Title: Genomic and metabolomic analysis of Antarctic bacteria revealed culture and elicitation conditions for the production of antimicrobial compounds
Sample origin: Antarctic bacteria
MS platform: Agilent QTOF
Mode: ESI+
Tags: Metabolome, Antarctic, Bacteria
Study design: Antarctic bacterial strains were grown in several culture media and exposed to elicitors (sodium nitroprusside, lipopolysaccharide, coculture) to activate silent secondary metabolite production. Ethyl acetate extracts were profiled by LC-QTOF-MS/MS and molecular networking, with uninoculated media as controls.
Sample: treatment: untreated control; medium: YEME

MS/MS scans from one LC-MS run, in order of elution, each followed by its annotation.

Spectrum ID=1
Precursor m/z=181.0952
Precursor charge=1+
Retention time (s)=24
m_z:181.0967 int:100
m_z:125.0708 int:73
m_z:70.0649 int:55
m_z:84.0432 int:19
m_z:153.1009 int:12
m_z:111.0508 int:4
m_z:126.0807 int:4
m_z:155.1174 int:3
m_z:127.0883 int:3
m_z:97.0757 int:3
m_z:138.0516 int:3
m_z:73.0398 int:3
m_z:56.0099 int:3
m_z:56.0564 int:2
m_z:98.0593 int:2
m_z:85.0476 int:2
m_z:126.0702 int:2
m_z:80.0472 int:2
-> The ion is C9H13N2O2+.
Peak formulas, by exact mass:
- 70.0649 C4H8N+
- 73.0398 C2H5N2O+
- 84.0432 C4H6NO+ (loss of C5H7NO)
- 97.0757 C5H9N2+ (loss of C4H4O2)
- 125.0708 C6H9N2O+ (loss of C3H4O)
- 153.1009 C8H13N2O+ (loss of CO)
- 181.0967 C9H13N2O2+ precursor

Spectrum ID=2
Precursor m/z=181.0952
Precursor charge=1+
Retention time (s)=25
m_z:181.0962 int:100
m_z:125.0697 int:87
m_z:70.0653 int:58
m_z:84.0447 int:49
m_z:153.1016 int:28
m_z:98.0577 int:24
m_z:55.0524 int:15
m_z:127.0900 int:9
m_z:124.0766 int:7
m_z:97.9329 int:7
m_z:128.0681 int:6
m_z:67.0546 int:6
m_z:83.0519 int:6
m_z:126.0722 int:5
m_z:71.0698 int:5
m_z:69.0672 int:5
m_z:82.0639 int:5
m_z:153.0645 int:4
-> The ion is C9H13N2O2+.
Peak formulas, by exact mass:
- 55.0524 C4H7+
- 67.0546 C5H7+
- 70.0653 C4H8N+
- 82.0639 C5H8N+ (loss of C4H5NO2)
- 84.0447 C4H6NO+ (loss of C5H7NO)
- 124.0766 C7H10NO+ (loss of C2H3NO)
- 125.0697 C6H9N2O+ (loss of C3H4O)
- 153.0645 C7H9N2O2+ (loss of C2H4)
- 153.1016 C8H13N2O+ (loss of CO)
- 181.0962 C9H13N2O2+ precursor

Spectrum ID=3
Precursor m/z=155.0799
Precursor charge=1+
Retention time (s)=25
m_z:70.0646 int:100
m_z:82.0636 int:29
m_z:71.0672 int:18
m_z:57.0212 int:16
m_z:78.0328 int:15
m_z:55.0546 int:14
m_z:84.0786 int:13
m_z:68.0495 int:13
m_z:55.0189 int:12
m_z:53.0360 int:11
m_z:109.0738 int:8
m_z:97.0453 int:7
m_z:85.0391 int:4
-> C7H11N2O2+; most likely C7H10N2O2 as [M+H]+. No structure assigned.
Candidates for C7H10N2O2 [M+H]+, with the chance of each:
- Cyclo-prolylglycine, O=C1NCC(=O)N2CCCC12 (0.46)
- 6,7,8,8a-tetrahydro-4H-pyrrolo[1,2-a]pyrazine-1,3-dione, O=C1CN2CCCC2C(=O)N1 (0.22)
- not listed (0.32)
Peak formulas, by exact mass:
- 55.0189 C3H3O+
- 55.0546 C4H7+
- 68.0495 C4H6N+ (loss of C3H5NO2)
- 70.0646 C4H8N+ (loss of C3H3NO2)
- 78.0328 C5H4N+ (loss of C2H7NO2)
- 82.0636 C5H8N+ (loss of C2H3NO2)

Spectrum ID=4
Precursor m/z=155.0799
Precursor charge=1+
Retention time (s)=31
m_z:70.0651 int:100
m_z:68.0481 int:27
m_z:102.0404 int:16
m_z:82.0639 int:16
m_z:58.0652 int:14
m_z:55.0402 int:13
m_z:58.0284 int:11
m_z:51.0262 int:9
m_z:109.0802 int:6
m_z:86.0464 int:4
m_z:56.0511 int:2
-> C7H11N2O2+; most likely C7H10N2O2 as [M+H]+. No structure assigned.
Candidates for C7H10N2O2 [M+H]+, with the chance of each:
- Cyclo-prolylglycine, O=C1NCC(=O)N2CCCC12 (0.37)
- 3-prop-2-enylpiperazine-2,5-dione, C=CCC1NC(=O)CNC1=O (0.15)
- 3-propan-2-ylidenepiperazine-2,5-dione, CC(C)=C1NC(=O)CNC1=O (0.06)
- 6,7,8,8a-tetrahydro-4H-pyrrolo[1,2-a]pyrazine-1,3-dione, O=C1CN2CCCC2C(=O)N1 (0.03)
- not listed (0.39)
Peak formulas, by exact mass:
- 58.0284 C2H4NO+ (loss of C5H7NO)
- 58.0652 C3H8N+ (loss of C4H3NO2)
- 68.0481 C4H6N+ (loss of C3H5NO2)
- 70.0651 C4H8N+ (loss of C3H3NO2)
- 82.0639 C5H8N+ (loss of C2H3NO2)

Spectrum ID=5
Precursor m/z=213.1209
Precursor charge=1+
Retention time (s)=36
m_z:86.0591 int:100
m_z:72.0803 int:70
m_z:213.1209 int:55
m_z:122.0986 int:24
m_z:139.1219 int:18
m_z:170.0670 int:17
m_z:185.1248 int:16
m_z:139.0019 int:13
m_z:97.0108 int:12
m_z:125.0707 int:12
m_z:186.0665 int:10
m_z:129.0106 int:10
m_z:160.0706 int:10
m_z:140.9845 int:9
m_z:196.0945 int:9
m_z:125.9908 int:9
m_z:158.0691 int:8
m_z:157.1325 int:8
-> C10H17N2O3+; most likely C10H16N2O3 as [M+H]+. No structure assigned. Likely class: Carboxylic acids and derivatives.
Candidates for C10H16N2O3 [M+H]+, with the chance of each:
- CC(C)C1NC(=O)C2CC(O)CN2C1=O (0.48)
- CC(C)C1NC(=O)C2C(O)CCN2C1=O (0.06)
- not listed (0.46)
Peak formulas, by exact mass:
- 72.0803 C4H10N+
- 86.0591 C4H8NO+
- 125.0707 C6H9N2O+ (loss of C4H8O2)
- 139.1219 C8H15N2+ (loss of C2H2O3)
- 157.1325 C8H17N2O+ (loss of C2O2)
- 196.0945 C10H14NO3+ (loss of NH3)
- 213.1209 C10H17N2O3+ precursor

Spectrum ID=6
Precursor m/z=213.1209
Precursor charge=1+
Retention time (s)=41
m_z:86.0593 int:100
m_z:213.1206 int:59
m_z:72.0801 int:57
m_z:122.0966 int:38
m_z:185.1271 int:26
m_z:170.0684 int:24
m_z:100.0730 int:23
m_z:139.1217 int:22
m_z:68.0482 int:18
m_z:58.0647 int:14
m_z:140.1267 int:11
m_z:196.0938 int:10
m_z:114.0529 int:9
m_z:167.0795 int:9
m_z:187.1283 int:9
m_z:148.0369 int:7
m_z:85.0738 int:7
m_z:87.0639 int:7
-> C10H17N2O3+; most likely C10H16N2O3 as [M+H]+. No structure assigned.
Candidates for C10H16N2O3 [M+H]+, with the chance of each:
- CC(C)C1NC(=O)C2CC(O)CN2C1=O (0.48)
- CC(C)C1NC(=O)C2C(O)CCN2C1=O (0.06)
- not listed (0.46)
Peak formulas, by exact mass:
- 58.0647 C3H8N+
- 68.0482 C4H6N+
- 72.0801 C4H10N+
- 86.0593 C4H8NO+
- 122.0966 C8H12N+ (loss of C2H5NO3)
- 139.1217 C8H15N2+ (loss of C2H2O3)
- 167.0795 C8H11N2O2+ (loss of C2H6O)
- 185.1271 C9H17N2O2+ (loss of CO)
- 213.1206 C10H17N2O3+ precursor

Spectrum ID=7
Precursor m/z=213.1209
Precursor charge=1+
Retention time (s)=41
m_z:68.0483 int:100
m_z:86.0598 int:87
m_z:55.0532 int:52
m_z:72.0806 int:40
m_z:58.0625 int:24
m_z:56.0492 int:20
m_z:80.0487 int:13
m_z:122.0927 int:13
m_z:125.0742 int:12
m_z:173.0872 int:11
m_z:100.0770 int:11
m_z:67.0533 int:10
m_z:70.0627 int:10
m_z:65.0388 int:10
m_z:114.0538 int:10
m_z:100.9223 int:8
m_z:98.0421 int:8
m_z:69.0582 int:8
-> C10H17N2O3+; most likely C10H16N2O3 as [M+H]+. No structure assigned.
Candidates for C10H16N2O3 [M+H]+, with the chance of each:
- CC(C)C1NC(=O)C2CC(O)CN2C1=O (0.49)
- CC(C)C1NC(=O)C2C(O)CCN2C1=O (0.10)
- not listed (0.41)
Peak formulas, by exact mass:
- 55.0532 C4H7+
- 56.0492 C3H6N+
- 65.0388 C5H5+
- 67.0533 C5H7+
- 68.0483 C4H6N+
- 72.0806 C4H10N+
- 80.0487 C5H6N+
- 86.0598 C4H8NO+
- 114.0538 C5H8NO2+ (loss of C5H9NO)

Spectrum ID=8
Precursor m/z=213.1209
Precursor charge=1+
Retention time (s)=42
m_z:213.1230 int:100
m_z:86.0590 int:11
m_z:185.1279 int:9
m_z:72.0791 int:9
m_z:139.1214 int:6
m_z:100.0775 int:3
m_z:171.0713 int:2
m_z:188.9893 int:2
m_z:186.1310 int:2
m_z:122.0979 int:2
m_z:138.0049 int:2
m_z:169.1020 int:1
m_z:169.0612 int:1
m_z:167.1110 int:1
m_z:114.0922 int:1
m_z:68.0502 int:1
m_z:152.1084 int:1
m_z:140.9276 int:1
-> C10H17N2O3+; most likely C10H16N2O3 as [M+H]+. No structure assigned.
Candidates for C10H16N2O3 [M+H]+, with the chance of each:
- CC(C)C1NC(=O)C2CC(O)CN2C1=O (0.48)
- CC(C)C1NC(=O)C2C(O)CCN2C1=O (0.06)
- not listed (0.46)
Peak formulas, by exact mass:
- 68.0502 C4H6N+
- 72.0791 C4H10N+
- 86.0590 C4H8NO+
- 114.0922 C6H12NO+ (loss of C4H5NO2)
- 139.1214 C8H15N2+ (loss of C2H2O3)
- 169.0612 C7H9N2O3+ (loss of C3H8)
- 185.1279 C9H17N2O2+ (loss of CO)
- 213.1230 C10H17N2O3+ precursor

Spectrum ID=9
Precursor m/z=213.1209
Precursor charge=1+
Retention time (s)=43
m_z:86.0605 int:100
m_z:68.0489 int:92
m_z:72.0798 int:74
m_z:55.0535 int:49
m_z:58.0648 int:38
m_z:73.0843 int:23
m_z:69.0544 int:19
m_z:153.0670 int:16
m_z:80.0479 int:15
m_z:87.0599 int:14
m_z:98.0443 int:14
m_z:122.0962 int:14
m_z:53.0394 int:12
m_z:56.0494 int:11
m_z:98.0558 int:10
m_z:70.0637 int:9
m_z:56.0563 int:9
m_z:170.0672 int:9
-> C10H17N2O3+; most likely C10H16N2O3 as [M+H]+. No structure assigned.
Candidates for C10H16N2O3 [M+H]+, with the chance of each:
- CC(C)C1NC(=O)C2CC(O)CN2C1=O (0.49)
- CC(C)C1NC(=O)C2C(O)CCN2C1=O (0.10)
- not listed (0.41)
Peak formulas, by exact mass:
- 53.0394 C4H5+
- 55.0535 C4H7+
- 56.0494 C3H6N+
- 58.0648 C3H8N+
- 68.0489 C4H6N+
- 70.0637 C4H8N+
- 72.0798 C4H10N+
- 80.0479 C5H6N+
- 86.0605 C4H8NO+
- 122.0962 C8H12N+ (loss of C2H5NO3)
- 153.0670 C7H9N2O2+ (loss of C3H8O)

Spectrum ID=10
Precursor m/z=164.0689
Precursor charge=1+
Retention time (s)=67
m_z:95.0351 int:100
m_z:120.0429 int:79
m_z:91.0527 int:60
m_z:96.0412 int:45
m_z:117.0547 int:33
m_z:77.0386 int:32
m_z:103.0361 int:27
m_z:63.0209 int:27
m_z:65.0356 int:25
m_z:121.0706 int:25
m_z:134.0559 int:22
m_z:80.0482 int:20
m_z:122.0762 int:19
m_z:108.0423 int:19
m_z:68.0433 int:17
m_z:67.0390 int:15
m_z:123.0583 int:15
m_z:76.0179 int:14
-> The ion is C9H10NO2+.
Peak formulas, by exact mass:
- 77.0386 C6H5+ (loss of C3H5NO2)
- 80.0482 C5H6N+ (loss of C4H4O2)
- 91.0527 C7H7+ (loss of C2H3NO2)
- 120.0429 C7H6NO+ (loss of C2H4O)

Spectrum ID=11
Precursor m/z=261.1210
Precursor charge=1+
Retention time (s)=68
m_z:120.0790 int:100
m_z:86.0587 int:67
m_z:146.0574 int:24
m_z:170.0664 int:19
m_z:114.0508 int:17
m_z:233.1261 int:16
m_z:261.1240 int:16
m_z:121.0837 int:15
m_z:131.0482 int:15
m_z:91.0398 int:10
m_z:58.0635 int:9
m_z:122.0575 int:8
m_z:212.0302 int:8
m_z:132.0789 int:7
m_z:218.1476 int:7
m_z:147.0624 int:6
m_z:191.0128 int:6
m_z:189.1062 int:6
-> C14H17N2O3+; most likely C14H16N2O3 as [M+H]+. No structure assigned.
Candidates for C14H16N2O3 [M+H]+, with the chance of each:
- cyclo(Phe-4-Hyp), O=C1C(Cc2ccccc2)N=C(O)C2CC(O)CN12 (0.46)
- cyclo(-L-Phe-D-6-Hyp), O=C1C(Cc2ccccc2)N=C(O)C2(O)CCCN12 (0.25)
- 3S-hydroxylcyclo(S-Pro-S-Phe), O=C1NC(Cc2ccccc2)C(=O)N2C(O)CCC12 (0.06)
- not listed (0.23)
Peak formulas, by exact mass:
- 58.0635 C3H8N+
- 86.0587 C4H8NO+
- 91.0398 C3H7O3+
- 120.0790 C8H10N+
- 131.0482 C9H7O+
- 132.0789 C9H10N+
- 233.1261 C13H17N2O2+ (loss of CO)
- 261.1240 C14H17N2O3+ precursor

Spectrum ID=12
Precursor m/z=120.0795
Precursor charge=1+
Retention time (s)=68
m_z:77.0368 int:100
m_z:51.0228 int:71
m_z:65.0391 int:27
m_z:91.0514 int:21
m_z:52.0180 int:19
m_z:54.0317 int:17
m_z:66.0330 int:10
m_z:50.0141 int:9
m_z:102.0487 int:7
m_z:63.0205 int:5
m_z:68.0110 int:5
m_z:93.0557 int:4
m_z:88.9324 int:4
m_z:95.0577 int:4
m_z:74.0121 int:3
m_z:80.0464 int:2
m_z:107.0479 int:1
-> The ion is C8H10N+.
Peak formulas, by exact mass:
- 51.0228 C4H3+ (loss of C4H7N)
- 52.0180 C3H2N+ (loss of C5H8)
- 65.0391 C5H5+ (loss of C3H5N)
- 66.0330 C4H4N+ (loss of C4H6)
- 77.0368 C6H5+ (loss of C2H5N)

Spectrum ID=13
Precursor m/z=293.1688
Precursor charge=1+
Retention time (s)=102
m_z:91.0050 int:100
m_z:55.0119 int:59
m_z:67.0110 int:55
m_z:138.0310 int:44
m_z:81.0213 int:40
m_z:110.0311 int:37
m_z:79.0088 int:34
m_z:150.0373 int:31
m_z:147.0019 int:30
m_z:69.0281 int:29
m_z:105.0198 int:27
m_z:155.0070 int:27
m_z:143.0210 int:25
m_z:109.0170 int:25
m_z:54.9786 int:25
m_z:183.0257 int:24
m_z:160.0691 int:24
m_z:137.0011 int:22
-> Unassigned.

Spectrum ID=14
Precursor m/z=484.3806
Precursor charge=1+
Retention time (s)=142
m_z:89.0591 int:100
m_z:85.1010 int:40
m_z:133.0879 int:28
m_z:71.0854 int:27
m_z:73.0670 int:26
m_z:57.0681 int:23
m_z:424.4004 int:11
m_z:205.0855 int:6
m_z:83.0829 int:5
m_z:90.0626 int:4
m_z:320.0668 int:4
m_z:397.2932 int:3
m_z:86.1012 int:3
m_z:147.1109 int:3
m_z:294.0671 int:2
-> The ion is C24H54NO8+. Likely class: Organooxygen compounds.
Peak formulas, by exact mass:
- 57.0681 C4H9+
- 71.0854 C5H11+
- 85.1010 C6H13+
- 89.0591 C4H9O2+

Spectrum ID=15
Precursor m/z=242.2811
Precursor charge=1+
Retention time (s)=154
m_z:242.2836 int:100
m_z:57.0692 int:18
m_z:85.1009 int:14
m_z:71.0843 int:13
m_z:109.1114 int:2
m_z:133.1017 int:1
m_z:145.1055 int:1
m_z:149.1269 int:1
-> The ion is C16H36N+.
Peak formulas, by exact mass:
- 57.0692 C4H9+
- 71.0843 C5H11+
- 85.1009 C6H13+
- 242.2836 C16H36N+ precursor

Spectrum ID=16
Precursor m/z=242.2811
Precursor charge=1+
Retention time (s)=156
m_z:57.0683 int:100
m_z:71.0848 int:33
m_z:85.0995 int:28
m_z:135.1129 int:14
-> The ion is C16H36N+. Likely class: Organonitrogen compounds.
Peak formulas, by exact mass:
- 57.0683 C4H9+
- 71.0848 C5H11+
- 85.0995 C6H13+

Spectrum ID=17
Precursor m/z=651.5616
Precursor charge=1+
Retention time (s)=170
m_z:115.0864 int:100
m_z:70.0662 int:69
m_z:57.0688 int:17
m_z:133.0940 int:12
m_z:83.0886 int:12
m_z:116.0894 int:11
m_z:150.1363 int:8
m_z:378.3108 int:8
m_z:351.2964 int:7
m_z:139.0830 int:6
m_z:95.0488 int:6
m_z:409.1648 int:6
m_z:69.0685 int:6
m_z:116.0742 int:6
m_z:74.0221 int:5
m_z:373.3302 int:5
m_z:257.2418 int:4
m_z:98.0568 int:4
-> C39H75N2O5+; most likely C39H74N2O5 as [M+H]+. No structure assigned.
Candidates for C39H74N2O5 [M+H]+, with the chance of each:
- CCCCCCCCC=CCCCCCCCC(=O)OC(CCCCCCCCCCCCC)CC(=O)NC(CCCN)C(=O)O (in silico) (0.12)
- CCCCCCCCC=CCCCCCCCC(=O)OC(CCCCCCCC)CCCCCCC(=O)NC(CCCN)C(=O)O (0.08)
- CCCCCCC=CCCCCCCCC(=O)OC(CCCCCCCCC)CCCCCCCC(=O)NC(CCCN)C(=O)O (0.05)
- not listed (0.75)
Peak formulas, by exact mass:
- 57.0688 C4H9+
- 69.0685 C5H9+
- 70.0662 C4H8N+
- 74.0221 C2H4NO2+
- 95.0488 C6H7O+
- 115.0864 C5H11N2O+
- 351.2964 C21H39N2O2+
- 373.3302 C22H45O4+

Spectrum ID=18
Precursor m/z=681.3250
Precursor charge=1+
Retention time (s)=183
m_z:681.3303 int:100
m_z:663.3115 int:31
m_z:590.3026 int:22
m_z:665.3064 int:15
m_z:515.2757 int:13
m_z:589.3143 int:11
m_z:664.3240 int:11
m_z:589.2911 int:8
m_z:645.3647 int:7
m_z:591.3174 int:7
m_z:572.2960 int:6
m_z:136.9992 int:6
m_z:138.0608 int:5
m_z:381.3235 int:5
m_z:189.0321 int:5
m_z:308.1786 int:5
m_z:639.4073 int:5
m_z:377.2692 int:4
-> Best formula C37H43F3N4O5 as [M+H]+; not identified further.
Peak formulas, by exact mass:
- 663.3115 C37H42F3N4O4+ (loss of H2O)
- 681.3303 C37H44F3N4O5+ precursor

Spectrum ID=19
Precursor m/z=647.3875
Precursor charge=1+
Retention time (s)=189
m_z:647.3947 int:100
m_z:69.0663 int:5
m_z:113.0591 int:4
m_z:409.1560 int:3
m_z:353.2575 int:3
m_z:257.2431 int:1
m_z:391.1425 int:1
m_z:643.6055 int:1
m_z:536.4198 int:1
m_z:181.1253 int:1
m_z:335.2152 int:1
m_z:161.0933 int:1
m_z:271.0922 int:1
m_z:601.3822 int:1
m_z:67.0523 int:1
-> Unassigned.

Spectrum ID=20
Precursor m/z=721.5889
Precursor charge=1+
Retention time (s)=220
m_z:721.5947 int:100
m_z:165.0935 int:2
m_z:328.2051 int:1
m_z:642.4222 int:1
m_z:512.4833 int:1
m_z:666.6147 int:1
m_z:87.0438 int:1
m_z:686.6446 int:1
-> No annotation.

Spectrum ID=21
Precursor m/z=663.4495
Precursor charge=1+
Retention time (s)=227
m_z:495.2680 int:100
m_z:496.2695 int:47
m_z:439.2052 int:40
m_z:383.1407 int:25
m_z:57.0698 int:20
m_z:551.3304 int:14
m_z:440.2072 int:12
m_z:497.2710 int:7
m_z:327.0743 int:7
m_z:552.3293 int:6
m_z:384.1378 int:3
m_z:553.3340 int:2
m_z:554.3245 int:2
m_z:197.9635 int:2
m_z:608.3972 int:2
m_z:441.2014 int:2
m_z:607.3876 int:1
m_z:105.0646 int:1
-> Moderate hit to Tris(2,4-di-tert-butylphenyl)phosphate, CC(C)(C)c1ccc(OP(=O)(Oc2ccc(C(C)(C)C)cc2C(C)(C)C)Oc2ccc(C(C)(C)C)cc2C(C)(C)C)c(C(C)(C)C)c1; C42H63O4P as [M+H]+. The formula is firmer than the structure.
Peak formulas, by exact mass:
- 327.0743 C18H16O4P+
- 383.1407 C22H24O4P+
- 439.2052 C26H32O4P+
- 495.2680 C30H40O4P+
- 551.3304 C34H48O4P+
- 607.3876 C38H56O4P+ (loss of C4H8)

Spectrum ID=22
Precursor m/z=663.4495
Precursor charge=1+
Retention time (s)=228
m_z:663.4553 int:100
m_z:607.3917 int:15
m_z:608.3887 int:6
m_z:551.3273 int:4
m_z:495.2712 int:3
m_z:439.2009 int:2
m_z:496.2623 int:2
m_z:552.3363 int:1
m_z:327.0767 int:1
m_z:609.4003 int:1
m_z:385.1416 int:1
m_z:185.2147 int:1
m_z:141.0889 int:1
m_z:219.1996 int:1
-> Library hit: Tris(2,4-di-tert-butylphenyl)phosphate; C42H63O4P; [M+H]+; CC(C)(C)c1ccc(OP(=O)(Oc2ccc(C(C)(C)C)cc2C(C)(C)C)Oc2ccc(C(C)(C)C)cc2C(C)(C)C)c(C(C)(C)C)c1.
Peak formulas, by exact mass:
- 439.2009 C26H32O4P+
- 551.3273 C34H48O4P+
- 607.3917 C38H56O4P+ (loss of C4H8)
- 609.4003 C38H58O4P+ (loss of C4H6)
- 663.4553 C42H64O4P+ precursor

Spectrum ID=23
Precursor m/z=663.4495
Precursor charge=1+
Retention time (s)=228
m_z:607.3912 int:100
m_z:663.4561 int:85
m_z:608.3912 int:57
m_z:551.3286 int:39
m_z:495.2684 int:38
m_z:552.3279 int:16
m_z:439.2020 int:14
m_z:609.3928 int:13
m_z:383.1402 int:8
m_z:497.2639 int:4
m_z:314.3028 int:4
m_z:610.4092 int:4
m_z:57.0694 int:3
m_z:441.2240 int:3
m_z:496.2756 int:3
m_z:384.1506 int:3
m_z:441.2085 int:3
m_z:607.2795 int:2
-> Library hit: Tris(2,4-di-tert-butylphenyl)phosphate; C42H63O4P; [M+H]+; CC(C)(C)c1cc(C(C)(C)C)ccc1OP(=O)(Oc1ccc(C(C)(C)C)cc1C(C)(C)C)Oc1ccc(C(C)(C)C)cc1C(C)(C)C.
Peak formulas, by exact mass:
- 383.1402 C22H24O4P+
- 439.2020 C26H32O4P+
- 495.2684 C30H40O4P+
- 551.3286 C34H48O4P+
- 607.3912 C38H56O4P+ (loss of C4H8)
- 663.4561 C42H64O4P+ precursor

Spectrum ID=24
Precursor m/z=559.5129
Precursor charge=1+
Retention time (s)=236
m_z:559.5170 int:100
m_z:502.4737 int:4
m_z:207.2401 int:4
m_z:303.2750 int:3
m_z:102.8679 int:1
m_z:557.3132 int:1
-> C34H68N2NaO2+; most likely C34H68N2O2 as [M+Na]+. No structure assigned. This ion alone may not settle the call.
Peak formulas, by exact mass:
- 303.2750 C18H36N2Na+
- 559.5170 C34H68N2NaO2+ precursor
